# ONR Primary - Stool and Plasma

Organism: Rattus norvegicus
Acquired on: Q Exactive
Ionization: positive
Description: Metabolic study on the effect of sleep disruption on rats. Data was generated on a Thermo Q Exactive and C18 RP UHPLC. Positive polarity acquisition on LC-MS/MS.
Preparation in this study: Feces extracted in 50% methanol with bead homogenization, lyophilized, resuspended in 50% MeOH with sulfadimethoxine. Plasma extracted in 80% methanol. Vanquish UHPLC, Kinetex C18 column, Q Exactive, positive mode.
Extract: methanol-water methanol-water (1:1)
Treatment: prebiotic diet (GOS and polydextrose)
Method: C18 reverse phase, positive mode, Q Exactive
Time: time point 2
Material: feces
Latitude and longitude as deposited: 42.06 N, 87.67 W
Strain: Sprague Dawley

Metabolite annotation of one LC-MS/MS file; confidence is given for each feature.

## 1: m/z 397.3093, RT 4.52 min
95.0860(14)[C7H11+] 107.0496(16)[C7H7O+] 107.0859(13)[C8H11+] 109.1016(23)[C8H13+] 145.1013(16)[C11H13+] 159.1169(15)[C12H15+] 253.1949(15)[C19H25+] 272.1281(25) 379.2998(51)[C27H39O+] 397.3103(100)[precursor]
Assignment: Composition C27H41O2+; not identified further. Likely class: Steroids and steroid derivatives.

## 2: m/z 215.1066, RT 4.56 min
91.0547(3) 105.0702(100)[C8H9+] 106.0735(4) 109.0651(4) 123.0442(4)[C7H7O2+] 137.0597(64)[C8H9O2+] 215.1065(18)[precursor]
Assignment: Composition C14H15O2+; not identified further.

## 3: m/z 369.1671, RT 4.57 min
81.0704(3)[C6H9+] 95.0858(3)[C7H11+] 147.1167(3)[C11H15+] 157.1012(3)[C12H13+] 159.1166(4)[C12H15+] 333.2208(4) 351.1567(67)[C20H24NaO4+] 351.2263(11) 352.1594(8) 369.1674(100)[precursor]
Assignment: Ion C20H26NaO5+, likely [M+Na]+ of C20H26O5; structure open.

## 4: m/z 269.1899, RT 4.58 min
175.1116(14)[C12H15O+] 181.1009(13)[C14H13+] 189.1275(9)[C13H17O+] 195.1168(63)[C15H15+] 209.1321(13)[C16H17+] 210.1039(13) 213.1272(15)[C15H17O+] 223.1483(16)[C17H19+] 251.1794(66)[C19H23+] 269.1899(100)[precursor]
Assignment: Composition C19H25O+; not identified further.

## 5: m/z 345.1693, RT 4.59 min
107.0859(3) 157.1013(7)[C12H13+] 177.0547(8)[C10H9O3+] 217.0859(100)[C13H13O3+] 218.0892(6) 229.0860(8)[C14H13O3+] 243.1014(7)[C15H15O3+] 253.1586(9)[C18H21O+] 299.1642(13)[C19H23O3+] 345.1696(40)[precursor]
Assignment: Composition C20H25O5+; not identified further.

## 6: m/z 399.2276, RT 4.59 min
107.0495(27)[C7H7O+] 108.0811(17)[C7H10N+] 126.0914(7)[C7H12NO+] 150.0913(15)[C9H12NO+] 168.1019(100)[C9H14NO2+] 214.1224(14)[C14H16NO+] 274.1435(51)[C16H20NO3+] 275.1747(17) 293.1857(34)[C16H25N2O3+] 399.2267(12)[precursor]
Assignment: Ion C23H31N2O4+, likely [M+H]+ of C23H30N2O4; structure open.

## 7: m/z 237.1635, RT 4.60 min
135.0808(3) 177.1281(2) 181.1011(38)[C14H13+] 195.1173(6)[C15H15+] 207.1180(2)[C16H15+] 208.1243(3) 209.1334(3)[C16H17+] 221.1327(13)[C17H17+] 222.1389(10) 237.1641(100)[precursor]
Assignment: Composition C18H21+; not identified further.

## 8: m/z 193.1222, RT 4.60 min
105.0703(23)[C8H9+] 119.0858(100)[C9H11+] 133.0649(7)[C9H9O+] 133.1011(6)[C10H13+] 135.0441(12) 147.1168(91)[C11H15+] 148.1200(5) 161.0597(9) 175.1116(7)[C12H15O+] 193.1220(28)[precursor]
Assignment: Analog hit: Methyl jasmonate | CCC=CCC1C(=O)CCC1CC(=O)OC | [M+H-H2O]+ | delta -14.0157 | -CH2. Ion formula C12H17O2+. The scaffold is a hypothesis.

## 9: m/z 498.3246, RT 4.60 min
75.0269(100)[C3H7S+] 92.0533(29)[C3H10NS+] 95.0862(11)[C7H11+] 124.0430(41)[C3H10NO2S+] 317.2260(16)[C24H29+] 335.2368(28)[C24H31O+] 426.2831(12)[C27H40NOS+] 444.2938(23)[C27H42NO2S+] 462.3010(12) 498.3195(11)[precursor]
Assignment: Best ion formula, uncertain: C27H48NO5S+. This ion alone may not settle the call.

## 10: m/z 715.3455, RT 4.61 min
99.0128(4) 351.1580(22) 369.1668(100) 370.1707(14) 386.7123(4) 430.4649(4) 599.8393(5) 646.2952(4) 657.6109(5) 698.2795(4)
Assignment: Not annotated.

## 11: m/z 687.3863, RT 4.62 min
337.1771(35)[C20H26NaO3+] 338.1809(3) 355.1877(100)[C20H28NaO4+] 356.1912(11)
Assignment: Composition C40H56NaO8+; not identified further.

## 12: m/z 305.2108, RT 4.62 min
81.0704(19)[C6H9+] 95.0859(31)[C7H11+] 107.0859(32)[C8H11+] 121.1016(29)[C9H13+] 125.0963(26)[C8H13O+] 135.1169(56)[C10H15+] 149.1325(100)[C11H17+] 180.1018(83) 229.1949(64)[C17H25+] 305.2103(64)[precursor]
Assignment: Composition C19H29O3+; not identified further.

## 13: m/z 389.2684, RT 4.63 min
95.0860(18)[C7H11+] 243.1380(16)[C16H19O2+] 245.1536(17)[C16H21O2+] 271.1688(16)[C18H23O2+] 307.2417(17)[C23H31+] 317.2264(20)[C24H29+] 335.2368(67)[C24H31O+] 353.2474(100)[C24H33O2+] 371.2580(53)[C24H35O3+] 389.2689(33)[precursor]
Assignment: Composition C24H37O4+; not identified further.

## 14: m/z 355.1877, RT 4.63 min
81.0706(6)[C6H9+] 133.1013(6)[C10H13+] 145.1011(6)[C11H13+] 147.1169(8)[C11H15+] 159.1168(10)[C12H15+] 161.1325(7)[C12H17+] 337.1773(79)[C20H26NaO3+] 337.2509(7) 338.1805(10) 355.1878(100)[precursor]
Assignment: Ion C20H28NaO4+, likely [M+Na]+ of C20H28O4; structure open.

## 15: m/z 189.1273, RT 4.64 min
81.0707(1)[C6H9+] 107.0495(4)[C7H7O+] 119.0858(1)[C9H11+] 121.0650(10)[C8H9O+] 133.0649(15)[C9H9O+] 143.0852(1)[C11H11+] 147.0804(20)[C10H11O+] 148.0838(1) 171.1167(2)[C13H15+] 189.1274(100)[precursor]
Assignment: Composition C13H17O+; not identified further.

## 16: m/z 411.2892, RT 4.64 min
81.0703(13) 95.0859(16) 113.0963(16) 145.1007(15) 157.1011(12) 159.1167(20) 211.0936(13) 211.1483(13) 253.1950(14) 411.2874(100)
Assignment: Not annotated.

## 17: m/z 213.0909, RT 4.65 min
91.0548(12)[C7H7+] 103.0546(8)[C8H7+] 107.0495(40)[C7H7O+] 121.0289(6)[C7H5O2+] 135.0441(100)[C8H7O2+] 136.0472(4) 157.1014(6)[C12H13+] 167.0858(10)[C13H11+] 195.0801(6)[C14H11O+] 213.0910(86)[precursor]
Assignment: Composition C14H13O2+; not identified further.

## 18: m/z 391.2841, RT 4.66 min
81.0705(15)[C6H9+] 105.0703(21)[C8H9+] 133.1012(20)[C10H13+] 145.1012(16)[C11H13+] 147.1168(14)[C11H15+] 159.1168(55)[C12H15+] 161.1324(15)[C12H17+] 337.2524(20)[C24H33O+] 355.2630(100)[C24H35O2+] 373.2736(43)[C24H37O3+]
Assignment: Ion C24H39O4+, likely [M+H]+ of C24H38O4; structure open.
Candidates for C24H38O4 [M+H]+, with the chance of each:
CC(CCC(=O)O)C1CCC2C3CC(=O)C4CC(O)CCC4(C)C3CCC12C (0.09)
3beta,7beta-Dihydroxychol-5-en-24-oic Acid, CC(CCC(=O)O)C1CCC2C3C(O)C=C4CC(O)CCC4(C)C3CCC12C (0.05)
other (0.86)

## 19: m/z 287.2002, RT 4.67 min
95.0859(18)[C7H11+] 109.1019(18)[C8H13+] 145.1015(20)[C11H13+] 147.1170(20)[C11H15+] 159.1166(17)[C12H15+] 185.1319(17)[C14H17+] 213.1640(22)[C16H21+] 241.1948(42)[C18H25+] 269.1902(18)[C19H25O+] 287.2001(100)[precursor]
Assignment: Composition C19H27O2+; not identified further.

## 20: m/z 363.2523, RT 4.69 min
105.0703(22)[C8H9+] 133.1011(20)[C10H13+] 159.1169(53)[C12H15+] 253.1951(49) 271.2055(34) 299.2365(19) 309.2209(17)[C22H29O+] 327.2317(100)[C22H31O2+] 345.2421(69)[C22H33O3+] 363.2516(23)[precursor]
Assignment: Level 3: related to the [M+H]+ ion of Digitoxigenin, CC12CCC(O)CC1CCC1C2CCC2(C)C(C3=CC(=O)OC3)CCC12O, with -C (-12.0000 Da). That gives C22H34O4 ([M+H]+). Treat the relationship as a lead only.
